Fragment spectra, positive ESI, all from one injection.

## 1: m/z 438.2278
Major (over 50%)	138.091 [C8H12NO+]
Moderate (10 to 50%)	96.044 [C5H6NO+]	161.060 [C10H9O2+]
Minor (up to 10%)	68.049	69.033 [C4H5O+]	70.065 [C4H8N+]	121.065 [C8H9O+]	173.096 [C12H13O+]	270.149 [C17H20NO2+]
-> Ion formula probably C26H32NO5+. Estimated probability 0.69. Observed at 638 s.

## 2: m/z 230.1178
Major (over 50%)	133.065 [C9H9O+ (C5H7NO lost)]	161.060 [C10H9O2+ (C4H7N lost)]
Moderate (10 to 50%)	68.049 [C4H6N+]	96.044 [C5H6NO+]
Minor (up to 10%)	58.065	79.054 [C6H7+]	98.060 [C5H8NO+]	103.054 [C8H7+]	105.070 [C8H9+]	118.041
-> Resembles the [M+H]+ spectrum of Piperlotine A (COc1ccc(C=CC(=O)N2CCCC2)cc1, m/z 232.1332); the precursor differs by -H2. Formula C14H15NO2, [M+H]+. Likely change: two fewer hydrogens (one more ring or double bond). Treat the relationship as a lead only. Observed at 639 s.

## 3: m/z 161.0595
Major (over 50%)	79.054 [C6H7+ (C4H2O2 lost)]	103.054 [C8H7+ (C2H2O2 lost)]	118.041 [C8H6O+•]	133.065 [C9H9O+ (CO lost)]
Moderate (10 to 50%)	90.046 [C7H6+•]	95.049 [C6H7O+ (C4H2O lost)]	105.070 [C8H9+ (C2O2 lost)]
Minor (up to 10%)	66.046	77.038 [C6H5+ (C4H4O2 lost)]	78.930
-> The ion is C10H9O2+. Likely class: Cinnamic acids and derivatives. Possibly formed in the source. Estimated probability 1.00. Co-elutes with scan 2, which gives this ion as a fragment: possibly formed in the source. Observed at 641 s.

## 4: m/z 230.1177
Major (over 50%)	133.065 [C9H9O+ (C5H7NO lost)]	161.060 [C10H9O2+ (C4H7N lost)]
Moderate (10 to 50%)	68.049 [C4H6N+]	96.044 [C5H6NO+]
Minor (up to 10%)	58.065	79.054 [C6H7+]	98.060 [C5H8NO+]	103.054 [C8H7+]	105.069 [C8H9+]	118.041
-> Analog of Piperlotine A (COc1ccc(C=CC(=O)N2CCCC2)cc1); mass difference -2.0157, -H2. That gives C14H15NO2 ([M+H]+). Reads as two fewer hydrogens (one more ring or double bond). The scaffold is a hypothesis. Observed at 642 s.

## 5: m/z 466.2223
Major (over 50%)	173.096 [C12H13O+]	201.091 [C13H13O2+]
Moderate (10 to 50%)	98.060 [C5H8NO+]	121.065 [C8H9O+]	159.080 [C11H11O+]	161.060 [C10H9O2+]	181.086 [C10H13O3+]	195.065 [C10H11O4+]
Minor (up to 10%)	158.072	195.101 [C11H15O3+]
-> Ion formula probably C27H32NO6+. Estimated probability 0.78. Observed at 643 s.

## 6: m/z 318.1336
Major (over 50%)	190.062 [C11H10O3+•]	221.081 [C12H13O4+ (C5H7NO lost)]
Moderate (10 to 50%)	131.049	162.067 [C10H10O2+•]	191.033 [C10H7O4+]	193.086 [C11H13O3+]	206.057 [C11H10O4+•]
Minor (up to 10%)	103.054	178.062	221.106
-> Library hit: Piperlongumine; C17H19NO5; [M+H]+; COc1cc(C=CC(=O)N2CCC=CC2=O)cc(OC)c1OC. Observed at 644 s.

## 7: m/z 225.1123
Major (over 50%)	105.070 [C8H9+]	150.068 [C9H10O2+•]	153.054 [C8H9O3+ (C4H8O lost)]	165.091 [C10H13O2+ (C2H4O2 lost)]	167.070 [C9H11O3+ (C3H6O lost)]
Moderate (10 to 50%)	135.080 [C9H11O+ (C3H6O3 lost)]	151.075 [C9H11O2+ (C3H6O2 lost)]	162.067 [C10H10O2+•]	168.078 [C9H12O3+•]	192.078 [C11H12O3+•]
-> The ion is C12H17O4+. Likely class: Benzene and substituted derivatives. Estimated probability 1.00. Observed at 647 s.

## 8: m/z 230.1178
Major (over 50%)	133.065 [C9H9O+ (C5H7NO lost)]	161.060 [C10H9O2+ (C4H7N lost)]
Moderate (10 to 50%)	68.049 [C4H6N+]	96.044 [C5H6NO+]
Minor (up to 10%)	58.065	79.054 [C6H7+]	98.060 [C5H8NO+]	103.054 [C8H7+]	105.070 [C8H9+]	118.041
-> Level 3: related to the [M+H]+ ion of Piperlotine A, COc1ccc(C=CC(=O)N2CCCC2)cc1, with -H2 (-2.0157 Da). Likely C14H15NO2, observed as [M+H]+. Probably two fewer hydrogens (one more ring or double bond); the site is not known. The link is tentative. Observed at 648 s.

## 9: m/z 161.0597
Major (over 50%)	79.054 [C6H7+ (C4H2O2 lost)]	103.054 [C8H7+ (C2H2O2 lost)]	118.041 [C8H6O+•]	133.065 [C9H9O+ (CO lost)]
Moderate (10 to 50%)	90.046 [C7H6+•]	95.049 [C6H7O+ (C4H2O lost)]	105.070 [C8H9+ (C2O2 lost)]
Minor (up to 10%)	66.046	78.930	91.054 [C7H7+ (C3H2O2 lost)]
-> The ion is C10H9O2+. Likely class: Cinnamic acids and derivatives. Possibly formed in the source. Estimated probability 1.00. Observed at 648 s.

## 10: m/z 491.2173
Major (over 50%)	121.065 [C8H9O+]	161.060 [C10H9O2+]	242.081 [C14H12NO3+]
Moderate (10 to 50%)	70.065 [C4H8N+]	124.039 [C6H6NO2+]	214.086 [C13H12NO2+]
Minor (up to 10%)	133.065 [C9H9O+]	163.075 [C10H11O2+]	193.097 [C10H13N2O2+]	216.102 [C13H14NO2+]
-> The ion is C28H31N2O6+. Estimated probability 0.95. Observed at 650 s.

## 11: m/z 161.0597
Major (over 50%)	79.054 [C6H7+ (C4H2O2 lost)]	103.054 [C8H7+ (C2H2O2 lost)]	118.041 [C8H6O+•]	133.065 [C9H9O+ (CO lost)]
Moderate (10 to 50%)	78.930	90.046 [C7H6+•]	95.049 [C6H7O+ (C4H2O lost)]	105.070 [C8H9+ (C2O2 lost)]
Minor (up to 10%)	66.046	91.054 [C7H7+ (C3H2O2 lost)]
-> The ion is C10H9O2+. Likely class: Cinnamic acids and derivatives. Possibly formed in the source. Estimated probability 1.00. Observed at 651 s.

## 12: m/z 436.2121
Major (over 50%)	121.065 [C8H9O+]	151.075 [C9H11O2+]
Moderate (10 to 50%)	98.060 [C5H8NO+]	159.080 [C11H11O+]	201.091 [C13H13O2+]	297.150 [C22H19N+•]
Minor (up to 10%)	173.096 [C12H13O+]	203.107 [C13H15O2+]	231.102	257.118 [C16H17O3+]
-> The ion is C26H30NO5+. Estimated probability 0.93. Observed at 651 s.

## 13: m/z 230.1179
Major (over 50%)	133.065 [C9H9O+ (C5H7NO lost)]	161.060 [C10H9O2+ (C4H7N lost)]
Moderate (10 to 50%)	68.049 [C4H6N+]	96.044 [C5H6NO+]
Minor (up to 10%)	58.065	78.033	79.054 [C6H7+]	98.060 [C5H8NO+]	105.070 [C8H9+]	118.041
-> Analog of Piperlotine A (COc1ccc(C=CC(=O)N2CCCC2)cc1); mass difference -2.0157, -H2. Formula C14H15NO2, [M+H]+. Reads as two fewer hydrogens (one more ring or double bond). Treat the relationship as a lead only. Observed at 651 s.

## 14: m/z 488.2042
Major (over 50%)	161.060 [C10H9O2+]	188.068 [C9H11NNaO2+]
Moderate (10 to 50%)	162.063	280.095
Minor (up to 10%)	115.932	120.042 [C5H7NNaO+]	133.065	310.106 [C18H16NO4+]	313.751	488.200 [C27H31NNaO6+ (precursor)]
-> The ion is C27H31NNaO6+. Another ion of the same compound would help confirm this. Estimated probability 0.92. Observed at 653 s.

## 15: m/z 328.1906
Major (over 50%)	129.070 [C10H9+]	157.065 [C11H9O+]	187.075 [C12H11O2+]
Moderate (10 to 50%)	72.081 [C4H10N+]	135.044 [C8H7O2+]	154.122 [C9H16NO+]
Minor (up to 10%)	98.060 [C5H8NO+]	131.049 [C9H7O+]	159.044 [C10H7O2+]	161.060 [C10H9O2+]
-> The ion is C20H26NO3+. Estimated probability 1.00. Observed at 653 s.

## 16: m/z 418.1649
Major (over 50%)	148.039 [C8H6NO2+]
Moderate (10 to 50%)	120.044 [C7H6NO+]	270.125 [C17H18O3+•]
Minor (up to 10%)	92.049 [C6H6N+]	121.065 [C8H9O+]	186.092 [C12H12NO+]	187.075 [C12H11O2+]	201.055	216.102 [C13H14NO2+]	255.100 [C16H15O3+]
-> Formula only (level 4): ion C25H24NO5+; adduct uncertain. Observed at 654 s.

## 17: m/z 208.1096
Major (over 50%)	137.059 [C8H9O2+ (C4H7O lost)]	165.091 [C10H13O2+ (C2H3O lost)]
Moderate (10 to 50%)	84.959	91.054 [C7H7+]	105.069 [C8H9+]	107.049 [C7H7O+]	133.065 [C9H9O+ (C3H7O2 lost)]	150.067 [C9H10O2+•]	162.067 [C10H10O2+•]	193.086 [C11H13O3+ (CH3 lost)]
-> [M]+ of C12H16O3. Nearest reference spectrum alpha-Asarone, CC=Cc1cc(OC)c(OC)cc1OC; the fit is partial, so an isomer is as likely. Observed at 654 s.

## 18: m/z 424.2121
Major (over 50%)	68.049 [C4H6N+]	96.044 [C5H6NO+]
Moderate (10 to 50%)	78.034 [C5H4N+]	89.059	161.060 [C10H9O2+]
Minor (up to 10%)	98.009	121.064 [C8H9O+]	138.091 [C8H12NO+]	188.106 [C12H14NO+]	195.102 [C11H15O3+]
-> The ion is C25H30NO5+. Likely class: Steroids and steroid derivatives. Estimated probability 0.92. Observed at 654 s.
Structure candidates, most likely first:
Deflazacort, CC(=O)OCC(=O)C12N=C(C)OC1CC1C3CCC4=CC(=O)C=CC4(C)C3C(O)CC12C as [M+H-H2O]+ 30%
CC(=O)OCC(=O)C12N=C(C)OC1CC1C3CCC4=CC(=O)C=CC4(C)C3=CCC12C as [M+H]+ 3%
none of these 67%

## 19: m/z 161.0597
Major (over 50%)	79.054 [C6H7+ (C4H2O2 lost)]	103.054 [C8H7+ (C2H2O2 lost)]	118.041 [C8H6O+•]	133.065 [C9H9O+ (CO lost)]
Moderate (10 to 50%)	78.930	90.046 [C7H6+•]	95.049 [C6H7O+ (C4H2O lost)]	105.070 [C8H9+ (C2O2 lost)]
Minor (up to 10%)	66.046	91.054 [C7H7+ (C3H2O2 lost)]
-> The ion is C10H9O2+. Likely class: Cinnamic acids and derivatives. Possibly formed in the source. Estimated probability 1.00. Observed at 656 s.

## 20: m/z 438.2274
Major (over 50%)	161.060 [C10H9O2+]	230.118 [C14H16NO2+]
Moderate (10 to 50%)	96.044 [C5H6NO+]
Minor (up to 10%)	68.049 [C4H6N+]	122.060	133.065
-> The ion is C26H32NO5+. Estimated probability 0.96. Observed at 658 s.

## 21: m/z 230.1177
Major (over 50%)	161.060 [C10H9O2+ (C4H7N lost)]
Moderate (10 to 50%)	68.049 [C4H6N+]	96.044 [C5H6NO+]	133.065 [C9H9O+ (C5H7NO lost)]
Minor (up to 10%)	55.018 [C3H3O+]	58.065	78.034	98.060 [C5H8NO+]	105.070 [C8H9+]	121.064
-> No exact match. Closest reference: Piperlotine A, COc1ccc(C=CC(=O)N2CCCC2)cc1 ([M+H]+ 232.1332), shifted by -2.0157 (-H2). Ion C14H16NO2+, neutral C14H15NO2. Probably two fewer hydrogens (one more ring or double bond); the site is not known. Treat the relationship as a lead only. May be an in-source fragment of scan 20. Observed at 659 s.

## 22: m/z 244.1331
Major (over 50%)	161.060 [C10H9O2+ (C5H9N lost)]
Moderate (10 to 50%)	82.029	110.060 [C6H8NO+]	133.065 [C9H9O+]
Minor (up to 10%)	67.054 [C5H7+]	75.937	82.065 [C5H8N+]	121.065	163.076	226.087
-> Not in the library, but it fragments like Piperlotine A (COc1ccc(C=CC(=O)N2CCCC2)cc1) offset by +12.0000 = +C. Ion C15H18NO2+, neutral C15H17NO2. The link is tentative. Observed at 662 s.

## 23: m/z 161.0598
Major (over 50%)	79.054 [C6H7+ (C4H2O2 lost)]	103.054 [C8H7+ (C2H2O2 lost)]	118.041 [C8H6O+•]	133.065 [C9H9O+ (CO lost)]
Moderate (10 to 50%)	78.930	90.046 [C7H6+•]	95.049 [C6H7O+ (C4H2O lost)]	96.941	105.070 [C8H9+ (C2O2 lost)]
Minor (up to 10%)	91.054 [C7H7+ (C3H2O2 lost)]
-> The ion is C10H9O2+. Likely class: Cinnamic acids and derivatives. Estimated probability 1.00. Observed at 663 s.

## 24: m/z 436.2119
Major (over 50%)	161.060 [C10H9O2+]
Moderate (10 to 50%)	98.060 [C5H8NO+]	121.065 [C8H9O+]	151.075 [C9H11O2+]	189.091 [C12H13O2+]	230.118
Minor (up to 10%)	133.065 [C9H9O+]	141.835	159.080 [C11H11O+]	297.150
-> C26H30NO5+; most likely C26H29NO5 as [M+H]+. No structure assigned. Estimated probability 0.71. Observed at 663 s.
Structure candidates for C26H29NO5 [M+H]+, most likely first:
COCCN1C(=O)C(=O)C(=C(O)c2ccc3c(c2)CC(C)O3)C1c1ccc(C(C)C)cc1 8%
CCCCCN1C(=O)C(=O)C(=C(O)c2ccc3c(c2)CCCO3)C1c1cccc(OC)c1 4%
CCCCCN1C(=O)C(=O)C(=C(O)c2ccc3c(c2)CC(C)O3)C1c1cccc(OC)c1 3%
none of these 85%

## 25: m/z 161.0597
Major (over 50%)	79.054 [C6H7+ (C4H2O2 lost)]	103.054 [C8H7+ (C2H2O2 lost)]	118.041 [C8H6O+•]	133.065 [C9H9O+ (CO lost)]
Moderate (10 to 50%)	78.930	90.046 [C7H6+•]	95.049 [C6H7O+ (C4H2O lost)]	96.941	105.070 [C8H9+ (C2O2 lost)]	146.084
-> The ion is C10H9O2+. Likely class: Cinnamic acids and derivatives. Estimated probability 1.00. Observed at 666 s.

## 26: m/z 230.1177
Major (over 50%)	161.060 [C10H9O2+ (C4H7N lost)]
Moderate (10 to 50%)	68.049 [C4H6N+]	96.044 [C5H6NO+]	133.065 [C9H9O+ (C5H7NO lost)]
Minor (up to 10%)	55.018 [C3H3O+]	58.065	98.060 [C5H8NO+]	105.070 [C8H9+]	118.041	121.065
-> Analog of Piperlotine A (COc1ccc(C=CC(=O)N2CCCC2)cc1); mass difference -2.0157, -H2. Ion C14H16NO2+, neutral C14H15NO2. Suggests two fewer hydrogens (one more ring or double bond). The link is tentative. Observed at 670 s.

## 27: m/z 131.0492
Major (over 50%)	95.049	103.054 [C8H7+ (CO lost)]
Moderate (10 to 50%)	71.929	77.038 [C6H5+ (C3H2O lost)]	88.004	115.964
Minor (up to 10%)	72.937	89.940	97.009	107.950
-> The ion is C9H7O+. Estimated probability 1.00. Observed at 674 s.

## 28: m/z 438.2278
Major (over 50%)	161.060 [C10H9O2+]	230.118 [C14H16NO2+]
Moderate (10 to 50%)	96.044 [C5H6NO+]	221.081 [C12H13O4+]
Minor (up to 10%)	68.049 [C4H6N+]	89.060	121.065 [C8H9O+]	122.060	138.091 [C8H12NO+]	193.086 [C11H13O3+]
-> The ion is C26H32NO5+. Estimated probability 0.96. Observed at 675 s.

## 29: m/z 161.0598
Major (over 50%)	79.054 [C6H7+ (C4H2O2 lost)]	103.054 [C8H7+ (C2H2O2 lost)]	118.041 [C8H6O+•]	133.065 [C9H9O+ (CO lost)]
Moderate (10 to 50%)	78.930	90.046 [C7H6+•]	95.049 [C6H7O+ (C4H2O lost)]	96.941	105.070 [C8H9+ (C2O2 lost)]	146.084
-> The ion is C10H9O2+. Likely class: Cinnamic acids and derivatives. Possibly formed in the source. Estimated probability 1.00. Observed at 676 s.

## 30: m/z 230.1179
Major (over 50%)	161.060 [C10H9O2+ (C4H7N lost)]
Moderate (10 to 50%)	68.049 [C4H6N+]	96.044 [C5H6NO+]	133.065 [C9H9O+ (C5H7NO lost)]
Minor (up to 10%)	55.018 [C3H3O+]	58.065	78.034	98.060 [C5H8NO+]	105.070 [C8H9+]	122.060 [C7H8NO+]
-> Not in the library, but it fragments like Piperlotine A (COc1ccc(C=CC(=O)N2CCCC2)cc1) offset by -2.0157 = -H2. Likely C14H15NO2, observed as [M+H]+. Likely change: two fewer hydrogens (one more ring or double bond). The link is tentative. May be an in-source fragment of scan 28. Observed at 677 s.

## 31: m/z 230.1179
Major (over 50%)	133.065 [C9H9O+ (C5H7NO lost)]	161.060 [C10H9O2+ (C4H7N lost)]
Moderate (10 to 50%)	68.049 [C4H6N+]	96.044 [C5H6NO+]
Minor (up to 10%)	55.018 [C3H3O+]	58.065	78.033	98.060 [C5H8NO+]	105.070 [C8H9+]	122.060 [C7H8NO+]
-> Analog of Piperlotine A (COc1ccc(C=CC(=O)N2CCCC2)cc1); mass difference -2.0157, -H2. Formula C14H15NO2, [M+H]+. Most simply two fewer hydrogens (one more ring or double bond), position undetermined. Treat the relationship as a lead only. Observed at 680 s.

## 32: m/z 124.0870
Major (over 50%)	124.087 [C6H10N3+ (precursor)]
Moderate (10 to 50%)	80.049 [C5H6N+ (CH4N2 lost)]	83.060 [C4H7N2+ (C2H3N lost)]	96.044
Minor (up to 10%)	65.036
-> The ion is C6H10N3+. Estimated probability 0.99. Observed at 681 s.

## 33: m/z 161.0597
Major (over 50%)	79.054 [C6H7+ (C4H2O2 lost)]	103.054 [C8H7+ (C2H2O2 lost)]	118.041 [C8H6O+•]	133.065 [C9H9O+ (CO lost)]
Moderate (10 to 50%)	78.930	90.046 [C7H6+•]	95.049 [C6H7O+ (C4H2O lost)]	96.941	105.070 [C8H9+ (C2O2 lost)]
Minor (up to 10%)	66.046
-> The ion is C10H9O2+. Likely class: Cinnamic acids and derivatives. Possibly formed in the source. Estimated probability 1.00. Observed at 682 s.

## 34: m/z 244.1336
Major (over 50%)	133.065 [C9H9O+]	161.060 [C10H9O2+ (C5H9N lost)]
Moderate (10 to 50%)	82.028
Minor (up to 10%)	67.054 [C5H7+]	79.054 [C6H7+]	82.065 [C5H8N+]	103.054 [C8H7+]	110.060 [C6H8NO+]	118.041	121.065
-> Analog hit: Piperlotine A | COc1ccc(C=CC(=O)N2CCCC2)cc1 | [M+H]+ | delta +12.0000 | +C. So [M+H]+ of C15H17NO2. The formula is firmer than the structure. Observed at 682 s.

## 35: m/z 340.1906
Major (over 50%)	157.065 [C11H9O+]	187.075 [C12H11O2+]
Moderate (10 to 50%)	86.096 [C5H12N+]	129.070 [C10H9+]	166.123 [C10H16NO+]
Minor (up to 10%)	112.076	135.044	138.091 [C8H12NO+]	159.044	213.091
-> The ion is C21H26NO3+. Likely class: Benzodioxoles. Estimated probability 0.98. Observed at 683 s.

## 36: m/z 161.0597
Major (over 50%)	79.054 [C6H7+ (C4H2O2 lost)]	103.054 [C8H7+ (C2H2O2 lost)]	118.041 [C8H6O+•]	133.065 [C9H9O+ (CO lost)]
Moderate (10 to 50%)	78.930	90.046 [C7H6+•]	95.049 [C6H7O+ (C4H2O lost)]	96.941	105.070 [C8H9+ (C2O2 lost)]
Minor (up to 10%)	77.038 [C6H5+ (C4H4O2 lost)]
-> The ion is C10H9O2+. Likely class: Cinnamic acids and derivatives. Estimated probability 1.00. Observed at 688 s.

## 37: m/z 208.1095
Major (over 50%)	137.059 [C8H9O2+ (C4H7O lost)]	165.091 [C10H13O2+ (C2H3O lost)]
Moderate (10 to 50%)	84.959	105.070 [C8H9+]	107.049 [C7H7O+]	115.964	133.065 [C9H9O+ (C3H7O2 lost)]	150.067 [C9H10O2+•]	162.067 [C10H10O2+•]	193.086 [C11H13O3+ (CH3 lost)]
-> Level 3: C12H16O3 | [M]+ | alpha-Asarone or isomer | CC=Cc1cc(OC)c(OC)cc1OC. Observed at 690 s.

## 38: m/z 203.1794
Major (over 50%)	67.054 [C5H7+]	81.070 [C6H9+]	93.070 [C7H9+]	95.085 [C7H11+]	105.070 [C8H9+ (C7H14 lost)]	107.085 [C8H11+ (C7H12 lost)]	109.101 [C8H13+ (C7H10 lost)]	147.117 [C11H15+ (C4H8 lost)]
Moderate (10 to 50%)	91.054 [C7H7+]	119.085 [C9H11+ (C6H12 lost)]
-> The ion is C15H23+. Estimated probability 1.00. Observed at 693 s.

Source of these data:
Organism: Piper
MS platform: Orbitrap ID-X
Preparation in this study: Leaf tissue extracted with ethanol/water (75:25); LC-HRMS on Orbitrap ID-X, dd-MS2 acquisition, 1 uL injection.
Material: leaf
Extract: ethanol/water 75:25
Method: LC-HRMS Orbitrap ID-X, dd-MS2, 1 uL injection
Study: Piper Plants LC-HRMS Screening
